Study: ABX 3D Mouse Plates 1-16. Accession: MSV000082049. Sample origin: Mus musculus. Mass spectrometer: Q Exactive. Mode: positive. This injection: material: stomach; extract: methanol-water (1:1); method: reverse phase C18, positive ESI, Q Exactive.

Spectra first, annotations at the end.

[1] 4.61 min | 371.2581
1) peak 81.0702 8.45 C6H9+
2) peak 93.0700 7.98 C7H9+
3) peak 95.0857 11.05 C7H11+
4) peak 105.0700 7.39 C8H9+
5) peak 107.0857 9.92 C8H11+
6) peak 111.0806 7.16 C7H11O+
7) peak 145.1016 8.11 C11H13+
8) peak 155.0856 6.56 C12H11+
9) peak 157.1013 14.14 C12H13+
10) peak 159.1172 10.61 C12H15+
11) peak 169.1015 7.10 C13H13+
12) peak 197.1326 15.83 C15H17+
13) peak 199.1487 7.23 C15H19+
14) peak 209.1332 11.55 C16H17+
15) peak 211.1482 16.46 C16H19+
16) peak 223.1487 7.38 C17H19+
17) peak 225.1641 7.85 C17H21+
18) peak 227.1435 13.84 C16H19O+
19) peak 235.1487 6.90
20) peak 241.1584 7.26 C17H21O+
21) peak 253.1580 7.33 C18H21O+
22) peak 293.1906 6.46 C21H25O+
23) peak 311.2005 9.16 C21H27O2+
24) peak 317.2263 19.68 C24H29+
25) peak 335.2372 64.79 C24H31O+
26) peak 353.2481 100.00 C24H33O2+
27) peak 354.2505 9.18
28) peak 371.2587 79.69 C24H35O3+ (precursor)
[2] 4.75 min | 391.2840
1) peak 67.0547 5.99 C5H7+
2) peak 81.0701 13.61 C6H9+
3) peak 95.0858 12.07 C7H11+
4) peak 105.0701 20.31 C8H9+
5) peak 107.0856 11.66 C8H11+
6) peak 109.1015 7.50 C8H13+
7) peak 119.0856 9.42 C9H11+
8) peak 121.1013 9.05 C9H13+
9) peak 131.0858 8.41 C10H11+
10) peak 133.1013 18.07 C10H13+
11) peak 135.1168 8.82 C10H15+
12) peak 145.1014 11.87 C11H13+
13) peak 147.1172 10.51 C11H15+
14) peak 149.1328 6.65 C11H17+
15) peak 159.1171 53.03 C12H15+
16) peak 161.1326 13.46 C12H17+
17) peak 173.1328 12.46 C13H17+
18) peak 175.1485 6.59 C13H19+
19) peak 185.1328 6.51 C14H17+
20) peak 199.1490 9.50 C15H19+
21) peak 213.1651 9.97
22) peak 227.1803 5.64 C17H23+
23) peak 319.2424 8.67 C24H31+
24) peak 337.2529 21.24 C24H33O+
25) peak 355.2639 100.00 C24H35O2+
26) peak 356.2669 10.45
27) peak 373.2746 33.42 C24H37O3+
28) peak 391.2861 5.69 C24H39O4+ (precursor)
[3] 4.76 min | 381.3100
1) peak 55.0548 3.54
2) peak 66.0663 2.46
3) peak 68.0204 2.98
4) peak 69.0703 14.86 C5H9+
5) peak 72.0812 42.60 C4H10N+
6) peak 83.0858 5.95 C6H11+
7) peak 119.0853 2.65
8) peak 135.0807 3.28
9) peak 151.0757 16.92 C9H11O2+
10) peak 163.0756 17.04 C10H11O2+
11) peak 163.1114 2.89
12) peak 165.0916 2.76
13) peak 171.0487 2.71
14) peak 175.1122 2.98
15) peak 229.1953 5.50
16) peak 247.2055 9.96 C17H27O+
17) peak 257.1910 3.27
18) peak 265.2160 3.36
19) peak 275.2014 15.34
20) peak 292.2273 17.82 C18H30NO2+
21) peak 346.2742 50.05 C22H36NO2+
22) peak 363.3013 100.00 C22H39N2O2+
23) peak 364.3050 5.46
24) peak 381.3115 23.86 C22H41N2O3+ (precursor)
[4] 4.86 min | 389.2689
1) peak 81.0702 34.23 C6H9+
2) peak 93.0701 19.37 C7H9+
3) peak 95.0857 41.38 C7H11+
4) peak 99.0441 9.80 C5H7O2+
5) peak 105.0700 21.28 C8H9+
6) peak 107.0855 24.12 C8H11+
7) peak 109.1014 16.46 C8H13+
8) peak 119.0857 16.55 C9H11+
9) peak 121.1012 19.95 C9H13+
10) peak 131.0856 20.59 C10H11+
11) peak 133.1013 10.52 C10H13+
12) peak 135.1166 26.32 C10H15+
13) peak 143.0858 16.46 C11H11+
14) peak 145.1013 19.49 C11H13+
15) peak 147.1172 26.59 C11H15+
16) peak 157.1015 39.09 C12H13+
17) peak 159.1169 31.88 C12H15+
18) peak 171.1170 17.85 C13H15+
19) peak 175.1120 24.50 C12H15O+
20) peak 177.1278 18.12 C12H17O+
21) peak 197.1327 23.21 C15H17+
22) peak 211.1486 9.25 C16H19+
23) peak 213.1637 9.40 C16H21+
24) peak 317.2262 16.60 C24H29+
25) peak 335.2368 44.43 C24H31O+
26) peak 353.2483 100.00 C24H33O2+
27) peak 371.2585 37.67 C24H35O3+
28) peak 389.2665 40.80 C24H37O4+ (precursor)
[5] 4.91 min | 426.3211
1) peak 81.0701 2.57 C6H9+
2) peak 95.0856 2.76 C7H11+
3) peak 105.0700 3.12 C8H9+
4) peak 107.0855 3.24 C8H11+
5) peak 119.0859 3.15 C9H11+
6) peak 133.1013 2.54 C10H13+
7) peak 145.1012 3.42 C11H13+
8) peak 147.1170 3.46 C11H15+
9) peak 159.1169 5.36 C12H15+
10) peak 161.1328 2.72 C12H17+
11) peak 185.1327 2.84 C14H17+
12) peak 199.1485 3.78 C15H19+
13) peak 209.1327 2.67 C16H17+
14) peak 213.1645 6.50 C16H21+
15) peak 227.1435 3.96 C16H19O+
16) peak 227.1795 3.07 C17H23+
17) peak 241.1952 2.69
18) peak 245.1540 7.07
19) peak 247.1694 2.79
20) peak 254.2032 2.16
21) peak 259.1694 2.34
22) peak 319.2425 5.58
23) peak 337.2525 6.84 C24H33O+
24) peak 355.2639 100.00 C24H35O2+
25) peak 356.2675 11.08
26) peak 373.2746 21.86 C24H37O3+
27) peak 374.2760 3.09
28) peak 409.1840 4.53
[6] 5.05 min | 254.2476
1) peak 86.0601 13.24 C4H8NO+
2) peak 100.0757 19.27 C5H10NO+
3) peak 101.8546 2.53
4) peak 195.1387 3.33
5) peak 254.2479 100.00 C16H32NO+ (precursor)
[7] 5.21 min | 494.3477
1) peak 51.0200 3.49
2) peak 60.0811 20.09 C3H10N+
3) peak 85.0286 100.00 C4H5O2+
4) peak 123.0442 68.99 C7H7O2+
5) peak 187.9646 5.28
6) peak 311.7556 4.18
7) peak 333.2428 23.01 C21H33O3+
8) peak 383.3679 5.54
9) peak 494.3497 64.79 C28H48NO6+ (precursor)
[8] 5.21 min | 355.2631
1) peak 67.0547 5.41 C5H7+
2) peak 78.9865 5.19
3) peak 79.0547 5.21 C6H7+
4) peak 93.0702 6.70 C7H9+
5) peak 95.0857 15.12 C7H11+
6) peak 105.0699 17.08 C8H9+
7) peak 109.1017 9.62 C8H13+
8) peak 117.0695 5.81 C9H9+
9) peak 119.0853 6.26 C9H11+
10) peak 121.1011 7.32 C9H13+
11) peak 131.0860 6.36 C10H11+
12) peak 133.1014 8.16 C10H13+
13) peak 135.1170 15.66 C10H15+
14) peak 145.1018 19.14 C11H13+
15) peak 147.1171 7.92 C11H15+
16) peak 149.1329 5.86 C11H17+
17) peak 157.1013 5.52 C12H13+
18) peak 159.1171 33.72 C12H15+
19) peak 161.1330 8.57 C12H17+
20) peak 173.1335 4.90 C13H17+
21) peak 199.1486 17.97 C15H19+
22) peak 213.1636 8.58 C16H21+
23) peak 227.1811 6.56
24) peak 245.1533 7.65 C16H21O2+
25) peak 279.2895 5.82
26) peak 308.8990 15.99
27) peak 337.2517 8.87 C24H33O+
28) peak 355.2648 100.00 C24H35O2+ (precursor)
[9] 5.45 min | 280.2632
1) peak 55.0548 5.55 C4H7+
2) peak 56.0501 5.15 C3H6N+
3) peak 57.0704 1.64 C4H9+
4) peak 58.0292 3.56 C2H4NO+
5) peak 67.0547 14.90 C5H7+
6) peak 69.0703 8.81 C5H9+
7) peak 79.0546 6.45 C6H7+
8) peak 80.0496 1.66 C5H6N+
9) peak 81.0701 16.32 C6H9+
10) peak 82.0653 6.18 C5H8N+
11) peak 83.0858 6.88 C6H11+
12) peak 86.0601 3.52 C4H8NO+
13) peak 91.0543 3.41 C7H7+
14) peak 93.0701 8.33 C7H9+
15) peak 94.0651 3.67 C6H8N+
16) peak 95.0856 17.60 C7H11+
17) peak 96.0812 2.51 C6H10N+
18) peak 97.1012 1.79 C7H13+
19) peak 98.0598 1.74 C5H8NO+
20) peak 105.0698 2.82 C8H9+
21) peak 107.0856 4.09 C8H11+
22) peak 109.1014 6.29 C8H13+
23) peak 119.0858 3.50 C9H11+
24) peak 121.1010 4.97 C9H13+
25) peak 133.1013 3.25 C10H13+
26) peak 250.2535 9.25 C17H32N+
27) peak 262.2526 6.03 C18H32N+
28) peak 280.2635 100.00 C18H34NO+ (precursor)
[10] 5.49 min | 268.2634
1) peak 55.0547 4.90 C4H7+
2) peak 56.0500 10.29 C3H6N+
3) peak 57.0703 5.55 C4H9+
4) peak 58.0291 2.32 C2H4NO+
5) peak 60.0448 1.54 C2H6NO+
6) peak 67.0547 7.47 C5H7+
7) peak 69.0703 8.49 C5H9+
8) peak 70.0653 1.23 C4H8N+
9) peak 71.0860 1.89 C5H11+
10) peak 79.0545 1.72 C6H7+
11) peak 81.0699 6.68 C6H9+
12) peak 82.0654 4.22 C5H8N+
13) peak 83.0492 1.33 C5H7O+
14) peak 83.0858 6.46 C6H11+
15) peak 85.1015 1.28 C6H13+
16) peak 86.0603 1.16 C4H8NO+
17) peak 93.0701 4.72 C7H9+
18) peak 95.0855 7.27 C7H11+
19) peak 96.0809 1.26 C6H10N+
20) peak 97.0648 1.09 C6H9O+
21) peak 97.1012 3.87 C7H13+
22) peak 107.0858 1.82 C8H11+
23) peak 109.1015 3.86 C8H13+
24) peak 121.1013 1.48 C9H13+
25) peak 170.9780 0.99
26) peak 238.2535 16.10 C16H32N+
27) peak 250.2531 9.64 C17H32N+
28) peak 268.2638 100.00 C17H34NO+ (precursor)
[11] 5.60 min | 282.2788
1) peak 54.0799 3.74
2) peak 56.0499 3.93 C3H6N+
3) peak 57.0704 11.03 C4H9+
4) peak 60.0448 22.61 C2H6NO+
5) peak 67.0547 9.80 C5H7+
6) peak 69.0702 9.78 C5H9+
7) peak 74.9594 4.26
8) peak 81.0703 5.90 C6H9+
9) peak 83.0861 5.57 C6H11+
10) peak 95.0857 8.91 C7H11+
11) peak 107.0859 5.16 C8H11+
12) peak 109.1014 6.62 C8H13+
13) peak 121.1014 10.28 C9H13+
14) peak 133.0607 5.95
15) peak 258.3209 4.58
16) peak 282.2789 100.00 C18H36NO+ (precursor)
[12] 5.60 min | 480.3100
1) peak 58.0297 2.88
2) peak 74.0719 2.98
3) peak 86.0966 14.73 C5H12N+
4) peak 89.8702 3.41
5) peak 104.1071 90.77 C5H14NO+
6) peak 124.9998 4.60 C2H6O4P+
7) peak 143.0381 3.85
8) peak 168.9837 3.24
9) peak 184.0735 100.00 C5H15NO4P+
10) peak 480.3092 6.76 C23H47NO7P+ (precursor)
[13] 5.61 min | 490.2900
1) peak 86.0966 15.92 C5H12N+
2) peak 104.1071 100.00 C5H14NO+
3) peak 146.9821 16.74 C2H5NaO4P+
4) peak 285.2415 12.06
5) peak 431.2181 40.19 C19H37NaO7P+
6) peak 432.2222 4.24
7) peak 490.2910 8.92 C22H46NNaO7P+ (precursor)
[14] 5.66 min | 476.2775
1) peak 57.0340 4.27 C3H5O+
2) peak 62.0606 47.80 C2H8NO+
3) peak 67.0548 21.29 C5H7+
4) peak 69.0701 6.46 C5H9+
5) peak 79.0546 6.46 C6H7+
6) peak 81.0703 18.92 C6H9+
7) peak 93.0701 17.63 C7H9+
8) peak 95.0858 25.63 C7H11+
9) peak 105.0701 4.48 C8H9+
10) peak 107.0856 12.10 C8H11+
11) peak 109.1015 3.71
12) peak 119.0860 5.52 C9H11+
13) peak 121.1014 11.08 C9H13+
14) peak 123.1165 2.84
15) peak 133.1012 4.95 C10H13+
16) peak 135.1170 5.86 C10H15+
17) peak 147.1173 3.74
18) peak 149.1334 3.18
19) peak 155.0110 6.10 C3H8O5P+
20) peak 159.1170 2.99
21) peak 261.2217 3.88
22) peak 304.2635 12.89 C20H34NO+
23) peak 335.2588 100.00 C21H35O3+
24) peak 336.2614 11.54
25) peak 338.8210 3.07
26) peak 400.8742 2.93
27) peak 411.4995 2.89
28) peak 449.2639 3.72
[15] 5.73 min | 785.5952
1) peak 70.0655 4.80
2) peak 72.0811 3.43
3) peak 81.0702 6.22 C6H9+
4) peak 86.0967 7.56
5) peak 95.0855 5.05 C7H11+
6) peak 107.0858 4.17 C8H11+
7) peak 109.1015 4.36 C8H13+
8) peak 121.1012 4.77 C9H13+
9) peak 135.1169 8.56 C10H15+
10) peak 147.1172 4.84 C11H15+
11) peak 149.1326 5.65 C11H17+
12) peak 161.1325 5.77 C12H17+
13) peak 163.1483 3.80
14) peak 175.1482 5.68 C13H19+
15) peak 189.1642 4.44 C14H21+
16) peak 195.1381 6.79 C12H19O2+
17) peak 201.1634 4.43 C15H21+
18) peak 215.1800 9.61 C16H23+
19) peak 221.1543 6.62 C14H21O2+
20) peak 229.1952 4.40 C17H25+
21) peak 235.1685 3.46
22) peak 243.2107 4.46 C18H27+
23) peak 247.1691 5.79 C16H23O2+
24) peak 275.2011 4.31 C18H27O2+
25) peak 321.2587 7.52 C24H33+
26) peak 339.2686 13.70 C24H35O+
27) peak 357.2795 100.00 C24H37O2+
28) peak 358.2829 12.85
[16] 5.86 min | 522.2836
1) peak 55.0549 6.91 C4H7+
2) peak 57.0341 5.69 C3H5O+
3) peak 67.0546 15.28 C5H7+
4) peak 69.0703 14.78 C5H9+
5) peak 79.0547 3.09
6) peak 81.0701 25.46 C6H9+
7) peak 83.0858 10.43 C6H11+
8) peak 88.0394 7.07 C3H6NO2+
9) peak 93.0700 6.72 C7H9+
10) peak 95.0856 18.49 C7H11+
11) peak 97.1013 5.17 C7H13+
12) peak 107.0858 4.73 C8H11+
13) peak 109.1014 11.68 C8H13+
14) peak 119.0855 3.36
15) peak 121.1015 4.97 C9H13+
16) peak 123.1167 4.35 C9H15+
17) peak 147.1174 3.42
18) peak 184.0741 6.49 C5H15NO4P+
19) peak 337.2742 100.00 C21H37O3+
20) peak 338.2768 11.24
[17] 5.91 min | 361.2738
1) peak 55.0548 23.65 C4H7+
2) peak 57.0340 35.03 C3H5O+
3) peak 67.0547 100.00 C5H7+
4) peak 69.0702 43.87 C5H9+
5) peak 79.0545 81.69 C6H7+
6) peak 81.0701 99.02 C6H9+
7) peak 91.0543 87.16 C7H7+
8) peak 93.0700 70.65 C7H9+
9) peak 95.0856 86.23 C7H11+
10) peak 97.0649 20.00 C6H9O+
11) peak 105.0700 63.72 C8H9+
12) peak 107.0858 40.38 C8H11+
13) peak 109.1013 27.59 C8H13+
14) peak 117.0701 30.98 C9H9+
15) peak 119.0857 77.49 C9H11+
16) peak 121.1014 37.84 C9H13+
17) peak 129.0548 41.63 C6H9O3+
18) peak 131.0856 30.91 C10H11+
19) peak 133.1014 48.34 C10H13+
20) peak 145.1016 18.14 C11H13+
21) peak 147.1171 23.21 C11H15+
22) peak 157.1012 18.25 C12H13+
23) peak 171.1172 17.90 C13H15+
24) peak 203.1793 23.17 C15H23+
25) peak 319.1946 43.12
26) peak 337.2052 57.18
27) peak 338.2084 17.87
28) peak 361.2744 39.33 C23H37O3+ (precursor)
[18] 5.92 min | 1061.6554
1) peak 67.0547 3.31
2) peak 69.0703 3.59
3) peak 71.0734 2.91
4) peak 81.0702 5.36 C6H9+
5) peak 83.0857 2.79
6) peak 86.0966 41.50 C5H12N+
7) peak 95.0856 5.33 C7H11+
8) peak 97.1013 2.17
9) peak 104.1071 8.27 C5H14NO+
10) peak 109.1014 2.97
11) peak 146.9820 100.00 C2H5NaO4P+
12) peak 184.0735 2.90
13) peak 198.0892 2.98
14) peak 337.2740 21.35
15) peak 359.2573 5.33
16) peak 483.2487 34.99
17) peak 484.2535 2.75
18) peak 542.3218 39.48
19) peak 543.3256 3.57
[19] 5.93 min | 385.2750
1) peak 55.0547 15.56 C4H7+
2) peak 57.0340 22.71 C3H5O+
3) peak 67.0547 100.00 C5H7+
4) peak 69.0701 8.58 C5H9+
5) peak 79.0545 95.02 C6H7+
6) peak 81.0701 70.80 C6H9+
7) peak 87.9060 4.73
8) peak 91.0544 94.04 C7H7+
9) peak 93.0701 75.59 C7H9+
10) peak 95.0493 9.84 C6H7O+
11) peak 95.0856 45.85 C7H11+
12) peak 104.1070 7.23
13) peak 105.0699 48.73 C8H9+
14) peak 107.0857 29.05 C8H11+
15) peak 109.1011 6.67 C8H13+
16) peak 117.0697 28.10 C9H9+
17) peak 119.0860 45.85 C9H11+
18) peak 121.1014 18.91 C9H13+
19) peak 129.0698 9.09 C10H9+
20) peak 131.0858 35.84 C10H11+
21) peak 133.1013 23.18 C10H13+
22) peak 143.0858 17.97 C11H11+
23) peak 145.1011 19.74 C11H13+
24) peak 147.1168 8.95 C11H15+
25) peak 157.1013 8.40 C12H13+
26) peak 219.0387 4.60
27) peak 343.1959 9.06
28) peak 385.2751 62.40 C25H37O3+ (precursor)
[20] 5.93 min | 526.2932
1) peak 55.0548 5.42 C4H7+
2) peak 57.0341 5.22 C3H5O+
3) peak 67.0547 28.88 C5H7+
4) peak 69.0703 5.26 C5H9+
5) peak 79.0545 25.68 C6H7+
6) peak 81.0701 20.94 C6H9+
7) peak 86.0966 7.95
8) peak 91.0543 26.78 C7H7+
9) peak 93.0700 29.22 C7H9+
10) peak 95.0492 4.02 C6H7O+
11) peak 95.0857 17.75 C7H11+
12) peak 105.0700 17.36 C8H9+
13) peak 107.0857 11.98 C8H11+
14) peak 109.1013 4.32 C8H13+
15) peak 117.0700 9.63 C9H9+
16) peak 119.0857 15.36 C9H11+
17) peak 121.1015 7.18 C9H13+
18) peak 129.0701 5.11 C10H9+
19) peak 131.0858 14.09 C10H11+
20) peak 133.1015 9.73 C10H13+
21) peak 143.0854 4.80 C11H11+
22) peak 145.1013 8.81 C11H13+
23) peak 147.1167 4.16 C11H15+
24) peak 157.1011 3.56
25) peak 159.1172 4.83 C12H15+
26) peak 184.0735 3.16
27) peak 385.2744 100.00 C25H37O3+
28) peak 386.2771 8.92
[21] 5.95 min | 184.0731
1) peak 60.0813 12.50 C3H10N+
2) peak 71.0733 1.53
3) peak 86.0966 60.45 C5H12N+
4) peak 87.0998 1.35
5) peak 98.9842 2.41
6) peak 104.1070 1.69
7) peak 113.9639 3.61
8) peak 118.9675 4.74
9) peak 125.0000 40.41 C2H6O4P+
10) peak 131.9745 2.10
11) peak 141.9834 1.30
12) peak 184.0735 100.00 C5H15NO4P+ (precursor)
[22] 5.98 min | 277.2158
1) peak 55.0547 13.73 C4H7+
2) peak 57.0704 12.07 C4H9+
3) peak 67.0547 22.90 C5H7+
4) peak 69.0703 12.90 C5H9+
5) peak 79.0545 54.74 C6H7+
6) peak 81.0702 33.94 C6H9+
7) peak 83.0858 9.42 C6H11+
8) peak 91.0544 13.12 C7H7+
9) peak 93.0700 93.95 C7H9+
10) peak 95.0857 31.20 C7H11+
11) peak 105.0700 12.57 C8H9+
12) peak 107.0857 64.36 C8H11+
13) peak 109.1015 20.91 C8H13+
14) peak 119.0857 15.43 C9H11+
15) peak 121.1013 68.80 C9H13+
16) peak 133.1015 15.70 C10H13+
17) peak 135.1171 88.87 C10H15+
18) peak 147.0446 7.96
19) peak 147.1170 14.07 C11H15+
20) peak 149.1327 41.06 C11H17+
21) peak 159.1178 8.00 C12H15+
22) peak 161.1332 10.17 C12H17+
23) peak 163.1483 13.66 C12H19+
24) peak 165.0546 13.21
25) peak 171.1170 8.26
26) peak 235.1698 5.04 C15H23O2+
27) peak 259.2077 4.92
28) peak 277.2165 100.00 C18H29O2+ (precursor)

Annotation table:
1 (371.2581): Composition C24H35O3+; not identified further. Likely class: Steroids and steroid derivatives.
2 (391.2840): C24H39O4+; most likely C24H38O4 as [M+H]+. No structure assigned. Likely class: Steroids and steroid derivatives.
Chance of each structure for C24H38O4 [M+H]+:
9% CC(CCC(=O)O)C1CCC2C3CC(=O)C4CC(O)CCC4(C)C3CCC12C
5% 3beta,7beta-Dihydroxychol-5-en-24-oic Acid, CC(CCC(=O)O)C1CCC2C3C(O)C=C4CC(O)CCC4(C)C3CCC12C
86% other
3 (381.3100): C22H41N2O3+; most likely C22H40N2O3 as [M+H]+. No structure assigned.
4 (389.2689): Composition C24H37O4+; not identified further.
Chance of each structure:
30% CC(CCC(=O)O)C1CCC2C3C(=O)C(O)C4CC(O)CCC4(C)C3CCC12C as [M+H-H2O]+
7% 9(11),(5beta)-Cholenic acid-3alpha-ol-12-one, CC(CCC(=O)O)C1CCC2C3CCC4CC(O)CCC4(C)C3=CC(=O)C12C as [M+H]+
5% 3beta-Hydroxy-11-oxo-5beta-chol-8-en-24-oic Acid, CC(CCC(=O)O)C1CCC2C3=C(C(=O)CC21C)C1(C)CCC(O)CC1CC3 as [M+H]+
4% 3,6-Diketocholanic acid, CC(CCC(=O)O)C1CCC2C3CC(=O)C4CC(=O)CCC4(C)C3CCC12C as [M+H]+
54% other
5 (426.3211): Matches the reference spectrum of cholic acid. Formula C24H40O5, ion [M+NH4]+, structure C1CC2C3C(O)CC4CC(O)CCC4(C)C3CC(O)C2(C)C1C(C)CCC(=O)O. (Lipids and lipid-like molecules > Steroids and steroid derivatives)
6 (254.2476): Composition C16H32NO+; not identified further.
7 (494.3477): [M+H]+ of CAR 21:4;O2, C28H47NO6 (rule-based lipid annotation).
8 (355.2631): Composition C24H35O2+; not identified further.
9 (280.2632): Composition C18H34NO+; not identified further.
10 (268.2634): Composition C17H34NO+; not identified further.
11 (282.2788): Composition C18H36NO+; not identified further.
12 (480.3100): Fragments are those of a lysophosphatidylcholine. Mass fits LPC 15:1, C23H46NO7P, as [M+H]+.
13 (490.2900): C22H46NO7P, seen as [M+Na]+: LPC 14:0. Class: lysophosphatidylcholine.
14 (476.2775): LPE 18:3, C23H42NO7P, [M+H]+; lysophosphatidylethanolamine by its class-specific fragments. The chain is known only by its carbons and double bonds.
15 (785.5952): Composition C48H81O8+; not identified further. Likely class: Steroids and steroid derivatives.
16 (522.2836): Composition C24H45NO9P+; not identified further. Likely class: Glycerophospholipids.
17 (361.2738): Composition C23H37O3+; not identified further.
18 (1061.6554): Composition C52H100N2NaO14P2+; not identified further. Likely class: Glycerophospholipids.
19 (385.2750): Composition C25H37O3+; not identified further.
20 (526.2932): Lipid: LPE 22:6 (C27H44NO7P, [M+H]+). Double-bond position and branching are not determined.
21 (184.0731): Composition C5H15NO4P+; not identified further.
22 (277.2158): Composition C18H29O2+; not identified further. Likely class: Fatty Acyls.
